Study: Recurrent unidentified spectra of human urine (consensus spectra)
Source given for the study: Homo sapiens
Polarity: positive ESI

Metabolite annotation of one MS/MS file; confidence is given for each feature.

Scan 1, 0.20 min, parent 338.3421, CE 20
81.0698:5[C6H9+] 83.0856:6[C6H11+] 83.9075:4 93.9280:4 95.0856:4[C7H11+] 97.1012:7[C7H13+] 98.9716:4 100.1120:4[C6H14N+] 109.1011:4[C8H13+] 128.1073:5[C7H14NO+] 135.1168:8[C10H15+] 152.9962:4 178.2248:7 188.9178:4 230.0318:2 297.8763:5 303.3054:18[C22H39+ (loss of H2O + NH3)] 321.3159:19[C22H41O+ (loss of NH3)] 338.3421:100[C22H44NO+ (precursor)]
Interpretation: C22H44NO+; most likely C22H43NO as [M+H]+. No structure assigned. Estimated probability 0.81.

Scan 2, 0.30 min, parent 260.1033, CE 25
84.9598:5 91.8635:3 95.0603:8[C5H7N2+ (loss of C8H7NO3)] 96.0681:13 100.0812:3 109.0762:32[C6H9N2+ (loss of C7H5NO3)] 118.0548:3 118.0651:11[C8H8N+ (loss of C5H6N2O3)] 121.0759:11[C7H9N2+ (loss of C6H5NO3)] 172.0057:7 175.0867:4 188.1183:38[C11H14N3+ (loss of C2O3)] 190.0160:6 216.1133:100[C12H14N3O+ (loss of CO2)] 234.0238:13 242.0922:6[C13H12N3O2+ (loss of H2O)] 242.1395:5 242.1539:6 251.9695:4 254.8867:6 256.9457:3 260.1031:86[C13H14N3O3+ (precursor)]
Interpretation: C13H14N3O3+; most likely C13H13N3O3 as [M+H]+. No structure assigned. Estimated probability 0.72.

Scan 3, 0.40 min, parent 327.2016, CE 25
57.0699:5[C4H9+] 89.0599:100[C4H9O2+ (*CCOCCO)] 98.9842:20 133.0329:5 133.0860:47[C6H13O3+ (*CCOCCOCCO)] 190.9517:7 218.9836:12 219.9839:6 240.9524:6 257.0159:5 257.9307:11 258.9284:5 258.9635:10 268.9991:6 275.9428:5 276.9383:5 285.1655:8 293.9362:5 298.9220:9 303.9212:6 318.1830:5 327.1974:7
Interpretation: heptaethylene glycol, OCCOCCOCCOCCOCCOCCOCCO; C14H30O8, [M+H]+. No standard was run. Likely class: Organooxygen compounds. Estimated probability 1.00.
Candidates for C14H30O8 [M+H]+, with the chance of each: heptaethylene glycol, OCCOCCOCCOCCOCCOCCOCCO (100%) | not listed (0%)

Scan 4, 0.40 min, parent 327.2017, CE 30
57.0699:5[C4H9+] 60.9603:5 89.0599:100[C4H9O2+ (*CCOCCO)] 98.9841:17 133.0862:29[C6H13O3+ (*CCOCCOCCO)] 162.1932:4 190.8070:5 233.0372:4 252.8926:5 278.9975:4 280.9061:6 321.0163:5
Interpretation: heptaethylene glycol, OCCOCCOCCOCCOCCOCCOCCO; C14H30O8, [M+H]+. No standard was run. Estimated probability 0.96.
Candidates for C14H30O8 [M+H]+, with the chance of each: heptaethylene glycol, OCCOCCOCCOCCOCCOCCOCCO (96%) | not listed (4%)

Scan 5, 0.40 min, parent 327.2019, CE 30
84.9598:9 89.0600:100[C4H9O2+ (*CCOCCO)] 95.0858:4 98.9842:13 129.0146:4 133.0862:28[C6H13O3+ (*CCOCCOCCO)] 147.0254:8 163.9321:4 237.9084:5 244.0110:4 297.1677:4
Interpretation: heptaethylene glycol, OCCOCCOCCOCCOCCOCCOCCO; C14H30O8, [M+H]+. No standard was run. Likely class: Organooxygen compounds. Estimated probability 0.96.
Candidates for C14H30O8 [M+H]+, with the chance of each: heptaethylene glycol, OCCOCCOCCOCCOCCOCCOCCO (96%) | not listed (4%)

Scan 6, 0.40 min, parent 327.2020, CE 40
57.0699:13[C4H9+] 84.9598:12 87.0446:5[C4H7O2+] 89.0601:100[C4H9O2+ (*CCOCCO)] 98.9845:40 133.0861:8[C6H13O3+ (*CCOCCOCCO)] 142.9329:3 145.0999:3 159.0808:7[C11H11O+ (loss of C3H20O7)] 233.0368:8 251.0472:7 256.8948:10 295.3229:5
Interpretation: heptaethylene glycol, OCCOCCOCCOCCOCCOCCOCCO; C14H30O8, [M+H]+. No standard was run. Estimated probability 0.95.
Candidates for C14H30O8 [M+H]+, with the chance of each: heptaethylene glycol, OCCOCCOCCOCCOCCOCCOCCO (95%) | not listed (5%)

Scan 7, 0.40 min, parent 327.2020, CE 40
55.0543:5[C4H7+] 57.0700:7[C4H9+] 69.0701:6[C5H9+] 84.9599:10 89.0601:100[C4H9O2+ (*CCOCCO)] 95.0861:3 98.9846:29 107.8805:5 133.0861:12[C6H13O3+ (*CCOCCOCCO)] 152.0702:4 153.0700:6[C12H9+ (loss of C2H22O8)] 159.0804:5[C11H11O+ (loss of C3H20O7)] 218.9293:6 224.9397:5 233.0371:12 251.0470:6 252.9113:7 274.9060:8 281.1553:8 292.9168:12
Interpretation: heptaethylene glycol, OCCOCCOCCOCCOCCOCCOCCO; C14H30O8, [M+H]+. No standard was run. Estimated probability 0.93.
Candidates for C14H30O8 [M+H]+, with the chance of each: heptaethylene glycol, OCCOCCOCCOCCOCCOCCOCCO (93%) | not listed (7%)

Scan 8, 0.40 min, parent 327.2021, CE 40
57.0700:8[C4H9+] 69.0700:5[C5H9+] 83.0859:3 84.9597:5 89.0600:100[C4H9O2+ (*CCOCCO)] 98.9845:20 133.0860:11[C6H13O3+ (*CCOCCOCCO)] 185.2303:4 233.0364:8 256.8958:6
Interpretation: heptaethylene glycol, OCCOCCOCCOCCOCCOCCOCCO; C14H30O8, [M+H]+. No standard was run. Likely class: Organooxygen compounds. Estimated probability 0.96.
Candidates for C14H30O8 [M+H]+, with the chance of each: heptaethylene glycol, OCCOCCOCCOCCOCCOCCOCCO (96%) | not listed (4%)

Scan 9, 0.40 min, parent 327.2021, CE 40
57.0700:7[C4H9+] 78.9896:5 84.9598:10 89.0600:100[C4H9O2+ (*CCOCCO)] 95.0338:6[C2H7O4+] 95.0497:5[C6H7O+] 98.9845:39 109.1013:5[C8H13+] 128.1432:5 133.0860:11[C6H13O3+ (*CCOCCOCCO)] 134.0923:5 141.1069:5 144.9917:5 152.0634:4 153.0697:5[C12H9+ (loss of C2H22O8)] 183.1169:5 185.0760:5 200.9189:5 233.0361:7 246.8698:5 256.8948:5 274.9066:6
Interpretation: heptaethylene glycol, OCCOCCOCCOCCOCCOCCOCCO; C14H30O8, [M+H]+. No standard was run. Likely class: Organooxygen compounds. Estimated probability 1.00.
Candidates for C14H30O8 [M+H]+, with the chance of each: heptaethylene glycol, OCCOCCOCCOCCOCCOCCOCCO (100%) | not listed (0%)

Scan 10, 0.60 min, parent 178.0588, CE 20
60.0810:1 62.9819:1 94.0653:5[C6H8N+ (loss of HN2NaO2)] 95.0687:5 102.0915:1 118.9718:1 119.0342:1 119.0897:1 120.0809:2 121.0843:3 124.0871:2 133.0375:22[C5H6N2NaO+ (loss of CH3NO)] 134.0691:2[C5H9N3Na+ (loss of CO2)] 135.0999:1 136.9965:1 160.0483:1[C6H7N3NaO+ (loss of H2O)] 160.0871:1 160.9824:1 161.0522:2 178.0589:100[C6H9N3NaO2+ (precursor)]
Interpretation: C6H9N3NaO2+; most likely C6H9N3O2 as [M+Na]+. No structure assigned. Likely class: Carboxylic acids and derivatives. Estimated probability 0.98.
Candidates for C6H9N3O2 [M+Na]+, with the chance of each: histidine, NC(Cc1c[nH]cn1)C(=O)O (42%) | not listed (58%)

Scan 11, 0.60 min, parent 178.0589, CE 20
60.0810:2 62.9819:1 91.9781:1 92.9620:1 94.0654:2[C6H8N+ (loss of HN2NaO2)] 95.0687:2 102.0916:3 109.9888:2 114.0551:1 119.0341:2 121.0844:1 124.0871:4 133.0375:22[C5H6N2NaO+ (loss of CH3NO)] 134.0691:1[C5H9N3Na+ (loss of CO2)] 160.0485:1[C6H7N3NaO+ (loss of H2O)] 160.0873:2 172.9524:1 178.0590:100[C6H9N3NaO2+ (precursor)]
Interpretation: C6H9N3NaO2+; most likely C6H9N3O2 as [M+Na]+. No structure assigned. Estimated probability 0.99.
Candidates for C6H9N3O2 [M+Na]+, with the chance of each: histidine, NC(Cc1c[nH]cn1)C(=O)O (42%) | not listed (58%)

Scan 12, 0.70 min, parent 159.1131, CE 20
70.0290:3 70.0654:100[C4H8N+ (loss of C3H7NO2)] 98.9870:4 116.9975:7 135.0081:5 159.1132:26[C7H15N2O2+ (precursor)]
Interpretation: The ion is C7H15N2O2+. Estimated probability 0.99.

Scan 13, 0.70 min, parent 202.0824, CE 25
114.0663:100[C4H8N3O+ (loss of C3H4O3)] 202.0824:5[C7H12N3O4+ (precursor)]
Interpretation: The ion is C7H12N3O4+. Estimated probability 1.00.

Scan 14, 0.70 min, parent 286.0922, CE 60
82.0654:3 110.0602:100[C6H8NO+ (loss of C6H8O6)]
Interpretation: The ion is C12H16NO7+. Estimated probability 0.98.
Candidates for C12H15NO7 [M+H]+, with the chance of each: Nc1ccc(OC2OC(C(=O)O)C(O)C(O)C2O)cc1 (10%) | Nc1ccccc1OC1OC(C(=O)O)C(O)C(O)C1O (10%) | not listed (80%)

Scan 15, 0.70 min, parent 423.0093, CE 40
124.9915:3 140.9863:7[C2H7O3P2+] 143.0020:9[C2H9O3P2+] 156.9812:16[C2H7O4P2+] 158.9969:31[C2H9O4P2+] 161.0126:10[C2H11O4P2+] 174.9918:100[C2H9O5P2+] 177.0075:16[C2H11O5P2+] 186.9919:20[C3H9O5P2+] 193.0024:43[C2H11O6P2+] 205.0024:17[C3H11O6P2+] 219.0183:4 230.9817:24[C4H9O7P2+ (loss of C6H8O7)] 248.9924:40[C4H11O8P2+ (loss of C6H6O6)] 259.0134:7[C6H13O7P2+ (loss of C4H4O7)] 267.0032:5[C4H13O9P2+ (loss of C6H4O5)] 275.0087:4
Interpretation: Formula only (level 4): ion C10H17O14P2+; adduct uncertain.

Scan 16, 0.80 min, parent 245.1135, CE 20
70.0290:3[C3H4NO+ (loss of C7H13NO4)] 70.0654:72[C4H8N+ (loss of C6H9NO5)] 83.0607:43[C4H7N2+ (loss of C6H10O5)] 86.0603:14[C4H8NO+ (loss of C6H9NO4)] 98.9868:3 113.0349:5[C4H5N2O2+ (loss of C6H12O3)] 116.9974:6 132.0658:9[C5H10NO3+ (loss of C5H7NO2)] 135.0080:4 148.0606:3 155.0818:8[C7H11N2O2+ (loss of C3H6O3)] 158.9967:5 177.0074:4 185.0560:3[C7H9N2O4+ (loss of C3H8O)] 199.1081:2 201.0187:6 202.9869:4 209.0922:2 219.0292:5 220.9974:3 227.1031:5[C10H15N2O4+ (loss of H2O)] 245.1135:100[C10H17N2O5+ (precursor)]
Interpretation: C10H17N2O5+; most likely C10H16N2O5 as [M+H]+. No structure assigned. Likely class: Carboxylic acids and derivatives. Estimated probability 0.99.

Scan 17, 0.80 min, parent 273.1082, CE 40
70.0653:3 141.0660:100[C6H9N2O2+ (loss of C5H8O4)]
Interpretation: C11H17N2O6+; most likely C11H16N2O6 as [M+H]+. No structure assigned. Estimated probability 0.89.
Candidates for C11H16N2O6 [M+H]+, with the chance of each: CCc1cn(C2OC(CO)C(O)C2O)c(=O)[nH]c1=O (12%) | not listed (88%)

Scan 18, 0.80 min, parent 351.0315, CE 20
110.0599:4[C6H8NO+] 120.0113:10[C3H6NO2S+] 154.0497:13[C7H8NO3+ (loss of C4H7NO4S2)] 177.9990:4 186.0218:100[C7H8NO3S+ (loss of C4H7NO4S)] 188.0375:24[C7H10NO3S+ (loss of C4H5NO4S)] 230.0117:3 261.0362:5[C9H13N2O3S2+ (loss of C2H2O4)] 307.0412:8[C10H15N2O5S2+ (loss of CO2)]
Interpretation: C11H15N2O7S2+; most likely C11H14N2O7S2 as [M+H]+. No structure assigned. Estimated probability 0.95.

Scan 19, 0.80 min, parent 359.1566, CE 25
86.0603:22[C4H8NO+] 129.1024:3 143.0817:100[C6H11N2O2+] 171.0766:66[C7H11N2O3+ (loss of C7H12N2O4)] 183.0771:4 183.0872:3 189.0872:39[C7H13N2O4+ (loss of C7H10N2O3)] 196.0719:5[C8H10N3O3+ (loss of C6H13NO4)] 284.1241:4[C12H18N3O5+ (loss of C2H5NO2)] 302.1349:13[C12H20N3O6+ (loss of C2H3NO)]
Interpretation: C14H23N4O7+; most likely C14H22N4O7 as [M+H]+. No structure assigned. Estimated probability 0.99.
Candidates for C14H22N4O7 [M+H]+, with the chance of each: NCC(=O)N1CC(O)CC1C(=O)N1CC(O)CC1C(=O)NCC(=O)O (in silico) (17%) | not listed (83%)

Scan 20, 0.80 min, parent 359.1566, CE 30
70.0652:4 84.0810:4 86.0602:42[C4H8NO+] 114.0665:3 143.0816:100[C6H11N2O2+] 158.0925:4 171.0766:36[C7H11N2O3+ (loss of C7H12N2O4)] 183.0763:14[C8H11N2O3+ (loss of C6H12N2O4)] 187.1079:4 189.0871:28[C7H13N2O4+ (loss of C7H10N2O3)] 195.0766:6[C9H11N2O3+ (loss of C5H12N2O4)] 196.0716:4[C8H10N3O3+ (loss of C6H13NO4)] 272.1355:3 302.1348:9[C12H20N3O6+ (loss of C2H3NO)]
Interpretation: C14H23N4O7+; most likely C14H22N4O7 as [M+H]+. No structure assigned. Likely class: Carboxylic acids and derivatives. Estimated probability 0.97.
Candidates for C14H22N4O7 [M+H]+, with the chance of each: NCC(=O)N1CC(O)CC1C(=O)N1CC(O)CC1C(=O)NCC(=O)O (in silico) (17%) | not listed (83%)

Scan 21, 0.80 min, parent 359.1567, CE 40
70.0653:5[C4H8N+] 84.0810:6[C5H10N+] 86.0603:100[C4H8NO+] 143.0817:78[C6H11N2O2+] 153.0662:3 171.0767:11[C7H11N2O3+ (loss of C7H12N2O4)] 183.0766:10[C8H11N2O3+ (loss of C6H12N2O4)] 189.0872:24[C7H13N2O4+ (loss of C7H10N2O3)] 195.0767:6[C9H11N2O3+ (loss of C5H12N2O4)] 196.0718:4[C8H10N3O3+ (loss of C6H13NO4)]
Interpretation: C14H23N4O7+; most likely C14H22N4O7 as [M+H]+. No structure assigned. Estimated probability 0.96.
Candidates for C14H22N4O7 [M+H]+, with the chance of each: NCC(=O)N1CC(O)CC1C(=O)N1CC(O)CC1C(=O)NCC(=O)O (in silico) (17%) | not listed (83%)

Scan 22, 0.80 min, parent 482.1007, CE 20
114.0664:6[C4H8N3O+] 151.9836:3 177.0330:3 185.0560:9 195.0259:4 223.0208:4 241.0314:79[C7H6FN6OS+] 242.0773:18[C15H10F2N+] 259.1039:3 298.0529:36 311.0990:3 361.0817:14 363.0973:21 436.0958:4 464.0912:8[C22H13F3N7S+ (loss of H2O)] 482.1014:100[C22H15F3N7OS+ (precursor)]
Interpretation: Level 4: C22H14F3N7OS | [M+H]+.

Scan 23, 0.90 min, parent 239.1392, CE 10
84.0810:2[C5H10N+ (loss of C7H9NO3)] 89.0599:3 110.0603:8[C6H8NO+ (loss of C6H11NO2)] 130.0501:1[C5H8NO3+ (loss of C7H11N)] 130.0865:12[C6H12NO2+ (loss of C6H7NO)] 131.0533:1 133.0861:3 177.1124:1 194.1179:1[C11H16NO2+ (loss of CH3NO)] 239.1391:100[C12H19N2O3+ (precursor)]
Interpretation: The ion is C12H19N2O3+. Estimated probability 0.97.
Candidates for C12H18N2O3 [M+H]+, with the chance of each: 2-amino-6-(2-methyl-4-oxopyridin-1-yl)hexanoic acid, Cc1cc(=O)ccn1CCCCC(N)C(=O)O (11%) | NC(CCCCNc1ccc(O)cc1)C(=O)O (in silico) (3%) | not listed (86%)

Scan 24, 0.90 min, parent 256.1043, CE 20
83.0494:1[C5H7O+ (loss of C4H7N5O3)] 89.0600:1[C4H9O2+ (loss of C5H5N5O2)] 114.0916:1[C6H12NO+ (loss of C3H2N4O3)] 133.0862:1[C6H13O3+ (loss of C3HN5O)] 156.0519:3 180.0519:3[C6H6N5O2+ (loss of C3H8O2)] 188.1033:2[C7H14N3O3+ (loss of C2N2O)] 198.0625:1[C6H8N5O3+ (loss of C3H6O)] 210.1239:1 213.0986:2[C8H13N4O3+ (loss of HNCO)] 214.0826:1[C8H12N3O4+ (loss of CH2N2)] 228.1345:1 238.0939:5[C9H12N5O3+ (loss of H2O)] 239.1496:1 256.1044:100[C9H14N5O4+ (precursor)]
Interpretation: The ion is C9H14N5O4+. Estimated probability 0.97.

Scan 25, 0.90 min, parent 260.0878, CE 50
113.0585:7 114.0663:100[C4H8N3O+ (loss of C5H6O5)]
Interpretation: The ion is C9H14N3O6+. Estimated probability 0.95.
